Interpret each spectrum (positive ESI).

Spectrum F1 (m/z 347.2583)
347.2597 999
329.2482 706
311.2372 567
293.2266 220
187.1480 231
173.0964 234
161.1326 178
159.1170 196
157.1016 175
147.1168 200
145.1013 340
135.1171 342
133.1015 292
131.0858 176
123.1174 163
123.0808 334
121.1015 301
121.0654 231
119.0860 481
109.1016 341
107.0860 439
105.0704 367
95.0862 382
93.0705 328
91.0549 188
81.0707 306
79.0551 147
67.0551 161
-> C22H35O3+; most likely C22H34O3 as [M+H]+. No structure assigned. CE 27.5.
Peak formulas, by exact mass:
67.0551 = C5H7+
79.0551 = C6H7+
81.0707 = C6H9+
91.0549 = C7H7+
93.0705 = C7H9+
95.0862 = C7H11+
105.0704 = C8H9+
107.0860 = C8H11+
109.1016 = C8H13+
119.0860 = C9H11+
121.0654 = C8H9O+
121.1015 = C9H13+
123.0808 = C8H11O+
123.1174 = C9H15+
131.0858 = C10H11+
133.1015 = C10H13+
135.1171 = C10H15+
145.1013 = C11H13+
147.1168 = C11H15+
157.1016 = C12H13+
159.1170 = C12H15+
161.1326 = C12H17+
173.0964 = C12H13O+
187.1480 = C14H19+
293.2266 = C22H29+
311.2372 = C22H31O+
329.2482 = C22H33O2+
347.2597 = precursor
Candidates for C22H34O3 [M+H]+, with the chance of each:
CC1(C)C(O)CCC2(C)C1CCC1(C)C2CC(O)C2C=CC(=O)C21C, p=6%
C=C1C(=CC=C2CCCC3(C)C2CCC3C(C)CO)CC(O)CC1O, p=6%
none of these, p=88%

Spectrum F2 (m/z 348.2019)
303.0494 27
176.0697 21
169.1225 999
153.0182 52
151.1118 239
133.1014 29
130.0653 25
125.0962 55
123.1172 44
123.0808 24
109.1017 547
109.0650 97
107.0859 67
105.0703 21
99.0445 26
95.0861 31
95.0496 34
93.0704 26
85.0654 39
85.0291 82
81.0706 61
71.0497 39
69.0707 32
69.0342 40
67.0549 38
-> C16H30NO7+; most likely C16H26O7 as [M+NH4]+. No structure assigned. CE 27.5.
Peak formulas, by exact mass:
69.0342 = C4H5O+
81.0706 = C6H9+
85.0291 = C4H5O2+
107.0859 = C8H11+
109.0650 = C7H9O+
109.1017 = C8H13+
123.1172 = C9H15+
125.0962 = C8H13O+
151.1118 = C10H15O+
153.0182 = C7H5O4+
169.1225 = C10H17O2+

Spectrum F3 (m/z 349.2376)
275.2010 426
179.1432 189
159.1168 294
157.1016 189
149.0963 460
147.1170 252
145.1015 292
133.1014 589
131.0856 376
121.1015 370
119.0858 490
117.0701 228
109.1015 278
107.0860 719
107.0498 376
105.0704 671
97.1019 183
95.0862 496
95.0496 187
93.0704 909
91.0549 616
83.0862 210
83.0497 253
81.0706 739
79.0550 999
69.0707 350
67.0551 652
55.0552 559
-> The ion is C21H33O4+. CE 27.5.
Peak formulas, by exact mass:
55.0552 = C4H7+
67.0551 = C5H7+
69.0707 = C5H9+
79.0550 = C6H7+
81.0706 = C6H9+
83.0497 = C5H7O+
83.0862 = C6H11+
91.0549 = C7H7+
93.0704 = C7H9+
95.0496 = C6H7O+
95.0862 = C7H11+
97.1019 = C7H13+
105.0704 = C8H9+
107.0498 = C7H7O+
107.0860 = C8H11+
109.1015 = C8H13+
117.0701 = C9H9+
119.0858 = C9H11+
121.1015 = C9H13+
131.0856 = C10H11+
133.1014 = C10H13+
145.1015 = C11H13+
147.1170 = C11H15+
149.0963 = C10H13O+
157.1016 = C12H13+
159.1168 = C12H15+
179.1432 = C12H19O+
275.2010 = C18H27O2+
Candidates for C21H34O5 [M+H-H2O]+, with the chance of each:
CCC=CCC1C(=O)C=CC1CCCCCCCC(=O)OCC(O)CO, p=38%
none of these, p=62%

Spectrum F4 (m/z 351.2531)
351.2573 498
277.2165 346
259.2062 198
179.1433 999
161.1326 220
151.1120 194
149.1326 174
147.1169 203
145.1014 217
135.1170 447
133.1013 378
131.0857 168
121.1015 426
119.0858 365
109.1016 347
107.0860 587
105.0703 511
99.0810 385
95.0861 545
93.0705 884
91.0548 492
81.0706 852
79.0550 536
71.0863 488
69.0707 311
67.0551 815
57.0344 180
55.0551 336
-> The ion is C21H35O4+. CE 27.5.
Peak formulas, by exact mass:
55.0551 = C4H7+
57.0344 = C3H5O+
67.0551 = C5H7+
69.0707 = C5H9+
71.0863 = C5H11+
79.0550 = C6H7+
81.0706 = C6H9+
91.0548 = C7H7+
93.0705 = C7H9+
95.0861 = C7H11+
99.0810 = C6H11O+
105.0703 = C8H9+
107.0860 = C8H11+
109.1016 = C8H13+
119.0858 = C9H11+
121.1015 = C9H13+
131.0857 = C10H11+
133.1013 = C10H13+
135.1170 = C10H15+
145.1014 = C11H13+
147.1169 = C11H15+
149.1326 = C11H17+
151.1120 = C10H15O+
161.1326 = C12H17+
179.1433 = C12H19O+
259.2062 = C18H27O+
277.2165 = C18H29O2+
351.2573 = precursor

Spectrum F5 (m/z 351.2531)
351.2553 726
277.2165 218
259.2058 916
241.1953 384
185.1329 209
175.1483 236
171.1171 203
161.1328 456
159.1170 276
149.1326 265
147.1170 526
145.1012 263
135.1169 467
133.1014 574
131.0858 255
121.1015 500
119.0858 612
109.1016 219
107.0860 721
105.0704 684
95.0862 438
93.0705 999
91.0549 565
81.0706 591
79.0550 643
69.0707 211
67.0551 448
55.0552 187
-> The ion is C21H35O4+. CE 27.5.
Peak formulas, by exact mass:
55.0552 = C4H7+
67.0551 = C5H7+
69.0707 = C5H9+
79.0550 = C6H7+
81.0706 = C6H9+
91.0549 = C7H7+
93.0705 = C7H9+
95.0862 = C7H11+
105.0704 = C8H9+
107.0860 = C8H11+
109.1016 = C8H13+
119.0858 = C9H11+
121.1015 = C9H13+
131.0858 = C10H11+
133.1014 = C10H13+
135.1169 = C10H15+
145.1012 = C11H13+
147.1170 = C11H15+
149.1326 = C11H17+
159.1170 = C12H15+
161.1328 = C12H17+
171.1171 = C13H15+
175.1483 = C13H19+
185.1329 = C14H17+
241.1953 = C18H25+
259.2058 = C18H27O+
277.2165 = C18H29O2+
351.2553 = precursor

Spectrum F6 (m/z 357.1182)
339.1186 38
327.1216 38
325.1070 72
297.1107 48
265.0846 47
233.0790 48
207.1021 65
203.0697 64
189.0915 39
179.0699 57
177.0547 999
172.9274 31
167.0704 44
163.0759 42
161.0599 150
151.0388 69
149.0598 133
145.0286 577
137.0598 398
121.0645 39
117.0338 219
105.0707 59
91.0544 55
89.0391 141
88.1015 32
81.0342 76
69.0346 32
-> C16H21O9+; most likely C16H20O9 as [M+H]+. No structure assigned. Class: Cinnamic acids and derivatives. CE 27.5.
Peak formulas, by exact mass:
81.0342 = C5H5O+
89.0391 = C7H5+
91.0544 = C7H7+
105.0707 = C8H9+
117.0338 = C8H5O+
137.0598 = C8H9O2+
145.0286 = C9H5O2+
149.0598 = C9H9O2+
151.0388 = C8H7O3+
161.0599 = C10H9O2+
163.0759 = C10H11O2+
167.0704 = C9H11O3+
177.0547 = C10H9O3+
179.0699 = C10H11O3+
203.0697 = C12H11O3+
207.1021 = C12H15O3+

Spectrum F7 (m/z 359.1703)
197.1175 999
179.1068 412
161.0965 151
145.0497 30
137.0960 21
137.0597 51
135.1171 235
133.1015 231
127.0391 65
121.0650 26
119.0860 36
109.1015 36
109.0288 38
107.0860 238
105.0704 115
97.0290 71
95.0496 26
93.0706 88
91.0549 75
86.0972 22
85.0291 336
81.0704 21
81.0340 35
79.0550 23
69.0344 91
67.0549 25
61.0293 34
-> C17H27O8+; most likely C17H26O8 as [M+H]+. No structure assigned. CE 27.5.
Peak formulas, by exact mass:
69.0344 = C4H5O+
85.0291 = C4H5O2+
91.0549 = C7H7+
93.0706 = C7H9+
97.0290 = C5H5O2+
105.0704 = C8H9+
107.0860 = C8H11+
127.0391 = C6H7O3+
133.1015 = C10H13+
135.1171 = C10H15+
137.0597 = C8H9O2+
161.0965 = C11H13O+
179.1068 = C11H15O2+
197.1175 = C11H17O3+
Candidates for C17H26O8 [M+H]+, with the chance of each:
CC1(C)CC(OC2OC(CO)C(O)C(O)C2O)CC2(C)OC(=O)C=C12, p=38%
none of these, p=62%

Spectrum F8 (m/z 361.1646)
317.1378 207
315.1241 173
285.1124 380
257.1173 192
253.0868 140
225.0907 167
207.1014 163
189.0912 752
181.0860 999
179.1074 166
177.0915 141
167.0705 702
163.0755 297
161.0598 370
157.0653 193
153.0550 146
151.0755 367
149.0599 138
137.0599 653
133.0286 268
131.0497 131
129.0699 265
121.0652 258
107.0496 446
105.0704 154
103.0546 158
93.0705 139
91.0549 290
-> The ion is C20H25O6+. CE 27.5.
Peak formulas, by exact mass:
91.0549 = C7H7+
93.0705 = C7H9+
103.0546 = C8H7+
105.0704 = C8H9+
107.0496 = C7H7O+
121.0652 = C8H9O+
129.0699 = C10H9+
131.0497 = C9H7O+
133.0286 = C8H5O2+
137.0599 = C8H9O2+
149.0599 = C9H9O2+
151.0755 = C9H11O2+
153.0550 = C8H9O3+
157.0653 = C11H9O+
161.0598 = C10H9O2+
163.0755 = C10H11O2+
167.0705 = C9H11O3+
177.0915 = C11H13O2+
179.1074 = C11H15O2+
181.0860 = C10H13O3+
189.0912 = C12H13O2+
207.1014 = C12H15O3+
225.0907 = C15H13O2+
257.1173 = C16H17O3+
285.1124 = C17H17O4+
315.1241 = C18H19O5+
317.1378 = C18H21O5+

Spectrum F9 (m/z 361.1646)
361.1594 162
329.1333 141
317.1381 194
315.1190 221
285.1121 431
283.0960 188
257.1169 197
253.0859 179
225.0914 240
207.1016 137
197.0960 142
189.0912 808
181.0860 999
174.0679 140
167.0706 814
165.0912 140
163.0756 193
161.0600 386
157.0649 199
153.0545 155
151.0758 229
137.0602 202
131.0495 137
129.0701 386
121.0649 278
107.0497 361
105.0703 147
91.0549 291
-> The ion is C20H25O6+. CE 27.5.
Peak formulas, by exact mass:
91.0549 = C7H7+
105.0703 = C8H9+
107.0497 = C7H7O+
121.0649 = C8H9O+
129.0701 = C10H9+
131.0495 = C9H7O+
137.0602 = C8H9O2+
151.0758 = C9H11O2+
153.0545 = C8H9O3+
157.0649 = C11H9O+
161.0600 = C10H9O2+
163.0756 = C10H11O2+
165.0912 = C10H13O2+
167.0706 = C9H11O3+
174.0679 = C11H10O2+•
181.0860 = C10H13O3+
189.0912 = C12H13O2+
197.0960 = C14H13O+
207.1016 = C12H15O3+
225.0914 = C15H13O2+
257.1169 = C16H17O3+
283.0960 = C17H15O4+
285.1121 = C17H17O4+
317.1381 = C18H21O5+

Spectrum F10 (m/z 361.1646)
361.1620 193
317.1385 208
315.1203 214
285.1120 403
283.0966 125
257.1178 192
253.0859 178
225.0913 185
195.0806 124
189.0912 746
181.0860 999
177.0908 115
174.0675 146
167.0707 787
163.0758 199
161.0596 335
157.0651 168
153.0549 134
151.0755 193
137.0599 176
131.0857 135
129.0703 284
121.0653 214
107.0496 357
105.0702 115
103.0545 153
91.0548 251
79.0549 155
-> The ion is C20H25O6+. CE 27.5.
Peak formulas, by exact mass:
79.0549 = C6H7+
91.0548 = C7H7+
103.0545 = C8H7+
105.0702 = C8H9+
107.0496 = C7H7O+
121.0653 = C8H9O+
129.0703 = C10H9+
131.0857 = C10H11+
137.0599 = C8H9O2+
151.0755 = C9H11O2+
153.0549 = C8H9O3+
157.0651 = C11H9O+
161.0596 = C10H9O2+
163.0758 = C10H11O2+
167.0707 = C9H11O3+
174.0675 = C11H10O2+•
177.0908 = C11H13O2+
181.0860 = C10H13O3+
189.0912 = C12H13O2+
195.0806 = C14H11O+
225.0913 = C15H13O2+
257.1178 = C16H17O3+
283.0966 = C17H15O4+
285.1120 = C17H17O4+
317.1385 = C18H21O5+
361.1620 = precursor

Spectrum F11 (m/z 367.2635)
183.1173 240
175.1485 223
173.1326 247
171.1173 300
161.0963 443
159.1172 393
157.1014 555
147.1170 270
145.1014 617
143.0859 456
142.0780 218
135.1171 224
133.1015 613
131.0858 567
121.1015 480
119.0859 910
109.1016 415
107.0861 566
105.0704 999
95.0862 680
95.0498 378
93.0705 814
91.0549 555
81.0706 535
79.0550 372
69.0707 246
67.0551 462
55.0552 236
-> The ion is C25H35O2+. Class: Prenol lipids. CE 27.5.
Peak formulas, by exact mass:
55.0552 = C4H7+
67.0551 = C5H7+
69.0707 = C5H9+
79.0550 = C6H7+
81.0706 = C6H9+
91.0549 = C7H7+
93.0705 = C7H9+
95.0498 = C6H7O+
95.0862 = C7H11+
105.0704 = C8H9+
107.0861 = C8H11+
109.1016 = C8H13+
119.0859 = C9H11+
121.1015 = C9H13+
131.0858 = C10H11+
133.1015 = C10H13+
135.1171 = C10H15+
142.0780 = C11H10+•
143.0859 = C11H11+
145.1014 = C11H13+
147.1170 = C11H15+
157.1014 = C12H13+
159.1172 = C12H15+
161.0963 = C11H13O+
171.1173 = C13H15+
173.1326 = C13H17+
175.1485 = C13H19+
183.1173 = C14H15+
Candidates, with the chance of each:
CC(C=O)=CC=CC=C(C)C=CC=C(C)C=CC1C(C)=CC(O)CC1(C)C as [M+H]+, p=19%
CC(C=O)=CC=CC=C(C)C=CC=C(C)C=CC1(O)C(C)(C)CCCC1(C)O as [M+H-H2O]+, p=8%
none of these, p=73%

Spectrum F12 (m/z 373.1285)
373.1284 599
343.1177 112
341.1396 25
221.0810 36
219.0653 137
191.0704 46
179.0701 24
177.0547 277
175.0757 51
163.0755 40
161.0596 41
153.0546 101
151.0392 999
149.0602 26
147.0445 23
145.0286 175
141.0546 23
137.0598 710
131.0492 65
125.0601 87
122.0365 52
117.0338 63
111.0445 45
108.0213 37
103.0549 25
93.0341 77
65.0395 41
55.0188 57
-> The ion is C20H21O7+. CE 27.5.
Peak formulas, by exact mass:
55.0188 = C3H3O+
65.0395 = C5H5+
93.0341 = C6H5O+
111.0445 = C6H7O2+
117.0338 = C8H5O+
125.0601 = C7H9O2+
131.0492 = C9H7O+
137.0598 = C8H9O2+
145.0286 = C9H5O2+
151.0392 = C8H7O3+
153.0546 = C8H9O3+
161.0596 = C10H9O2+
163.0755 = C10H11O2+
175.0757 = C11H11O2+
177.0547 = C10H9O3+
191.0704 = C11H11O3+
219.0653 = C12H11O4+
343.1177 = C19H19O6+
373.1284 = precursor

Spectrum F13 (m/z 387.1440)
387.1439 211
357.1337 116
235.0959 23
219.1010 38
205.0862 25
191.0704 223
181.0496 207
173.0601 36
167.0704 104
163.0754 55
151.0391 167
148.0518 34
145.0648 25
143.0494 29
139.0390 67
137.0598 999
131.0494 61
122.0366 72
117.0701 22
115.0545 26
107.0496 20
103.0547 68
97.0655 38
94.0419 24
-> The ion is C21H23O7+. CE 27.5.
Peak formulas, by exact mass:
103.0547 = C8H7+
131.0494 = C9H7O+
137.0598 = C8H9O2+
139.0390 = C7H7O3+
151.0391 = C8H7O3+
163.0754 = C10H11O2+
167.0704 = C9H11O3+
181.0496 = C9H9O4+
191.0704 = C11H11O3+
357.1337 = C20H21O6+
387.1439 = precursor

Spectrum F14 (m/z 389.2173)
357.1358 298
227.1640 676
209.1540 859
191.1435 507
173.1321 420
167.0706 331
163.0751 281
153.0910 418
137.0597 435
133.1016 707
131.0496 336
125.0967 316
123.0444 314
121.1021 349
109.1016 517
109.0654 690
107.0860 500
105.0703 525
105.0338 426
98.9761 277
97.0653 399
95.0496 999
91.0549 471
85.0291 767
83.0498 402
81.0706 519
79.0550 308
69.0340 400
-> C19H33O8+ fits the precursor and fragments; [M+H]+ of C19H32O8. Structure not assigned. CE 27.5.
Peak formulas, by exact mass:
69.0340 = C4H5O+
79.0550 = C6H7+
81.0706 = C6H9+
83.0498 = C5H7O+
85.0291 = C4H5O2+
91.0549 = C7H7+
95.0496 = C6H7O+
97.0653 = C6H9O+
105.0338 = C7H5O+
105.0703 = C8H9+
107.0860 = C8H11+
109.0654 = C7H9O+
109.1016 = C8H13+
121.1021 = C9H13+
123.0444 = C7H7O2+
125.0967 = C8H13O+
131.0496 = C9H7O+
133.1016 = C10H13+
137.0597 = C8H9O2+
153.0910 = C9H13O2+
163.0751 = C10H11O2+
167.0706 = C9H11O3+
173.1321 = C13H17+
191.1435 = C13H19O+
209.1540 = C13H21O2+
227.1640 = C13H23O3+

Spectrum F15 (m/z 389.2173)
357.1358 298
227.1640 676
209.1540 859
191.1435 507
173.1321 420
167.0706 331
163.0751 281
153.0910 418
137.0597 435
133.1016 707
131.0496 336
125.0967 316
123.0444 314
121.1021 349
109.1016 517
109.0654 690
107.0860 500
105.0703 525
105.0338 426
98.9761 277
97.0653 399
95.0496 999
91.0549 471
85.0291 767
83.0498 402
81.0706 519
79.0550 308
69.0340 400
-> C19H33O8+ fits the precursor and fragments; [M+H]+ of C19H32O8. Structure not assigned. CE 27.5.
Peak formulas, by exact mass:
69.0340 = C4H5O+
79.0550 = C6H7+
81.0706 = C6H9+
83.0498 = C5H7O+
85.0291 = C4H5O2+
91.0549 = C7H7+
95.0496 = C6H7O+
97.0653 = C6H9O+
105.0338 = C7H5O+
105.0703 = C8H9+
107.0860 = C8H11+
109.0654 = C7H9O+
109.1016 = C8H13+
121.1021 = C9H13+
123.0444 = C7H7O2+
125.0967 = C8H13O+
131.0496 = C9H7O+
133.1016 = C10H13+
137.0597 = C8H9O2+
153.0910 = C9H13O2+
163.0751 = C10H11O2+
167.0706 = C9H11O3+
173.1321 = C13H17+
191.1435 = C13H19O+
209.1540 = C13H21O2+
227.1640 = C13H23O3+

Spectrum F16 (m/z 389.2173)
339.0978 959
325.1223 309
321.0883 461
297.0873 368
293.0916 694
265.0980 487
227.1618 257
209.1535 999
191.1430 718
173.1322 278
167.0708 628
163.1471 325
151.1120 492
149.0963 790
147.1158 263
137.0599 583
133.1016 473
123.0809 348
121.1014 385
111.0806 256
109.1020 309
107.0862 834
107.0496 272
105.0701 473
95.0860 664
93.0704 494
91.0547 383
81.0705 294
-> C19H33O8+; most likely C19H32O8 as [M+H]+. No structure assigned. CE 27.5.
Peak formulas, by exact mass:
81.0705 = C6H9+
91.0547 = C7H7+
93.0704 = C7H9+
95.0860 = C7H11+
105.0701 = C8H9+
107.0496 = C7H7O+
107.0862 = C8H11+
109.1020 = C8H13+
111.0806 = C7H11O+
121.1014 = C9H13+
123.0809 = C8H11O+
133.1016 = C10H13+
137.0599 = C8H9O2+
149.0963 = C10H13O+
151.1120 = C10H15O+
167.0708 = C9H11O3+
173.1322 = C13H17+
191.1430 = C13H19O+
209.1535 = C13H21O2+

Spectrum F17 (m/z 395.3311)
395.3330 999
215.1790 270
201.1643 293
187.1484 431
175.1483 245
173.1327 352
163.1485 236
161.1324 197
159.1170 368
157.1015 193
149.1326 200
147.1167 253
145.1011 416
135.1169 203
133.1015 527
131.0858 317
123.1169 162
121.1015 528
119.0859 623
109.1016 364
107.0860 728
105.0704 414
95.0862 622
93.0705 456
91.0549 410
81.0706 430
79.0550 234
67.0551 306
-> The ion is C28H43O+. CE 27.5.
Peak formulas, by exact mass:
67.0551 = C5H7+
79.0550 = C6H7+
81.0706 = C6H9+
91.0549 = C7H7+
93.0705 = C7H9+
95.0862 = C7H11+
105.0704 = C8H9+
107.0860 = C8H11+
109.1016 = C8H13+
119.0859 = C9H11+
121.1015 = C9H13+
123.1169 = C9H15+
131.0858 = C10H11+
133.1015 = C10H13+
135.1169 = C10H15+
145.1011 = C11H13+
147.1167 = C11H15+
149.1326 = C11H17+
157.1015 = C12H13+
159.1170 = C12H15+
161.1324 = C12H17+
163.1485 = C12H19+
173.1327 = C13H17+
175.1483 = C13H19+
187.1484 = C14H19+
201.1643 = C15H21+
215.1790 = C16H23+
395.3330 = precursor

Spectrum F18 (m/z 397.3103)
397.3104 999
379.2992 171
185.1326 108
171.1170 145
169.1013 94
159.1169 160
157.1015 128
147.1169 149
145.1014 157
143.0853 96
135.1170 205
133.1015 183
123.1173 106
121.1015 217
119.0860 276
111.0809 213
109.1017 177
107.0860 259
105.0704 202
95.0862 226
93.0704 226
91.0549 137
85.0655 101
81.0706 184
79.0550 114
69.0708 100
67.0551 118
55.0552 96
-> The ion is C27H41O2+. Class: Steroids and steroid derivatives. CE 27.5.
Peak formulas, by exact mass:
55.0552 = C4H7+
67.0551 = C5H7+
69.0708 = C5H9+
79.0550 = C6H7+
81.0706 = C6H9+
85.0655 = C5H9O+
91.0549 = C7H7+
93.0704 = C7H9+
95.0862 = C7H11+
105.0704 = C8H9+
107.0860 = C8H11+
109.1017 = C8H13+
111.0809 = C7H11O+
119.0860 = C9H11+
121.1015 = C9H13+
123.1173 = C9H15+
133.1015 = C10H13+
135.1170 = C10H15+
143.0853 = C11H11+
145.1014 = C11H13+
147.1169 = C11H15+
157.1015 = C12H13+
159.1169 = C12H15+
169.1013 = C13H13+
171.1170 = C13H15+
185.1326 = C14H17+
379.2992 = C27H39O+
397.3104 = precursor
Candidates, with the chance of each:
3beta,7alpha-Dihydroxy-5-cholestenoate, CC(CCCC(C)C1CCC2C3C(O)C=C4CC(O)CCC4(C)C3CCC12C)C(=O)O as [M+H-2H2O]+, p=22%
CC(CCCC(C)C1CCC2C3C=CC4=CC(O)CCC4(C)C3CCC12C)C(=O)O as [M+H-H2O]+, p=4%
3beta,4beta-dihydroxycholest-5-en-26-oate, CC(CCCC(C)C1CCC2C3CC=C4C(O)C(O)CCC4(C)C3CCC12C)C(=O)O as [M+H-2H2O]+, p=4%
none of these, p=70%

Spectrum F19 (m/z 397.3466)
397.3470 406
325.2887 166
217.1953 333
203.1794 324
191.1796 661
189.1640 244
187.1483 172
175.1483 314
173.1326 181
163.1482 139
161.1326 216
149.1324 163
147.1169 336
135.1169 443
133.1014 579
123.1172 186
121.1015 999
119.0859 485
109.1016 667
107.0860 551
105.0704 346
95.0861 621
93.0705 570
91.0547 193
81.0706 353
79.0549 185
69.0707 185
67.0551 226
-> The ion is C28H45O+. Class: Steroids and steroid derivatives. CE 27.5.
Peak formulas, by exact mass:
67.0551 = C5H7+
69.0707 = C5H9+
79.0549 = C6H7+
81.0706 = C6H9+
91.0547 = C7H7+
93.0705 = C7H9+
95.0861 = C7H11+
105.0704 = C8H9+
107.0860 = C8H11+
109.1016 = C8H13+
119.0859 = C9H11+
121.1015 = C9H13+
123.1172 = C9H15+
133.1014 = C10H13+
135.1169 = C10H15+
147.1169 = C11H15+
149.1324 = C11H17+
161.1326 = C12H17+
163.1482 = C12H19+
173.1326 = C13H17+
175.1483 = C13H19+
187.1483 = C14H19+
189.1640 = C14H21+
191.1796 = C14H23+
203.1794 = C15H23+
217.1953 = C16H25+
325.2887 = C24H37+
397.3470 = precursor
Candidates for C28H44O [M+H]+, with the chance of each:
ergosta-5,7,24(28)-trien-3beta-ol, C=C(CCC(C)C1CCC2C3=CC=C4CC(O)CCC4(C)C3CCC21C)C(C)C, p=8%
Vitamin D2, C=C1CCC(O)CC1=CC=C1CCCC2(C)C1CCC2C(C)C=CC(C)C(C)C, p=5%
none of these, p=87%

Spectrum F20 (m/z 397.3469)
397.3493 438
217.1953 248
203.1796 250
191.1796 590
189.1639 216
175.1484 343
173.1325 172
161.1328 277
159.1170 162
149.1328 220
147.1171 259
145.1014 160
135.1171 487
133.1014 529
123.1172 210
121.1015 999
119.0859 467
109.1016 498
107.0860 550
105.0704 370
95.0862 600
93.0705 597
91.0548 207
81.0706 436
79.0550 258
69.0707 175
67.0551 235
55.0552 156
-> The ion is C28H45O+. CE 27.5.
Peak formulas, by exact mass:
55.0552 = C4H7+
67.0551 = C5H7+
69.0707 = C5H9+
79.0550 = C6H7+
81.0706 = C6H9+
91.0548 = C7H7+
93.0705 = C7H9+
95.0862 = C7H11+
105.0704 = C8H9+
107.0860 = C8H11+
109.1016 = C8H13+
119.0859 = C9H11+
121.1015 = C9H13+
123.1172 = C9H15+
133.1014 = C10H13+
135.1171 = C10H15+
145.1014 = C11H13+
147.1171 = C11H15+
149.1328 = C11H17+
159.1170 = C12H15+
161.1328 = C12H17+
173.1325 = C13H17+
175.1484 = C13H19+
189.1639 = C14H21+
191.1796 = C14H23+
203.1796 = C15H23+
217.1953 = C16H25+
397.3493 = precursor
Candidates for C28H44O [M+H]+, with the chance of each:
ergosta-5,7,24(28)-trien-3beta-ol, C=C(CCC(C)C1CCC2C3=CC=C4CC(O)CCC4(C)C3CCC21C)C(C)C, p=8%
Vitamin D2, C=C1CCC(O)CC1=CC=C1CCCC2(C)C1CCC2C(C)C=CC(C)C(C)C, p=5%
none of these, p=87%

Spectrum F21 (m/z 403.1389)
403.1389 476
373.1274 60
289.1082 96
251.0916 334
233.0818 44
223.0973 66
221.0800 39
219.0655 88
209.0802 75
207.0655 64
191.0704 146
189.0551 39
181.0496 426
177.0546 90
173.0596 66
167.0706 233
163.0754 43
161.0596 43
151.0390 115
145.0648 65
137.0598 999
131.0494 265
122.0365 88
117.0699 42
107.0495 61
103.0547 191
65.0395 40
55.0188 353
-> C21H23O8+; most likely C21H22O8 as [M+H]+. No structure assigned. CE 27.5.
Peak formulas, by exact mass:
55.0188 = C3H3O+
65.0395 = C5H5+
103.0547 = C8H7+
107.0495 = C7H7O+
117.0699 = C9H9+
131.0494 = C9H7O+
137.0598 = C8H9O2+
145.0648 = C10H9O+
151.0390 = C8H7O3+
161.0596 = C10H9O2+
163.0754 = C10H11O2+
167.0706 = C9H11O3+
173.0596 = C11H9O2+
177.0546 = C10H9O3+
181.0496 = C9H9O4+
191.0704 = C11H11O3+
207.0655 = C11H11O4+
219.0655 = C12H11O4+
223.0973 = C12H15O4+
233.0818 = C13H13O4+
251.0916 = C13H15O5+
289.1082 = C16H17O5+
403.1389 = precursor

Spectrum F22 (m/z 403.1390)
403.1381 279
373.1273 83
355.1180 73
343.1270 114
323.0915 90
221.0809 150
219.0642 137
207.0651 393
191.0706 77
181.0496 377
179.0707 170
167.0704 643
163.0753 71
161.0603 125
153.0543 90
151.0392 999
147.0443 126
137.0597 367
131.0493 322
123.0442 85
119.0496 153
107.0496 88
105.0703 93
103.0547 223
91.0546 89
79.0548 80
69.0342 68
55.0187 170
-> The ion is C21H23O8+. CE 27.5.
Peak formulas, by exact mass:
55.0187 = C3H3O+
69.0342 = C4H5O+
79.0548 = C6H7+
91.0546 = C7H7+
103.0547 = C8H7+
105.0703 = C8H9+
107.0496 = C7H7O+
119.0496 = C8H7O+
123.0442 = C7H7O2+
131.0493 = C9H7O+
137.0597 = C8H9O2+
147.0443 = C9H7O2+
151.0392 = C8H7O3+
153.0543 = C8H9O3+
161.0603 = C10H9O2+
163.0753 = C10H11O2+
167.0704 = C9H11O3+
179.0707 = C10H11O3+
181.0496 = C9H9O4+
191.0706 = C11H11O3+
207.0651 = C11H11O4+
221.0809 = C12H13O4+
323.0915 = C19H15O5+
355.1180 = C20H19O6+
403.1381 = precursor

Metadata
Source given for the study: Rosa multiflora
Mass spectrometer: Q Exactive
Dataset: Reference metabolome of Rosa multiflora, several tissues, redundant spectra removed
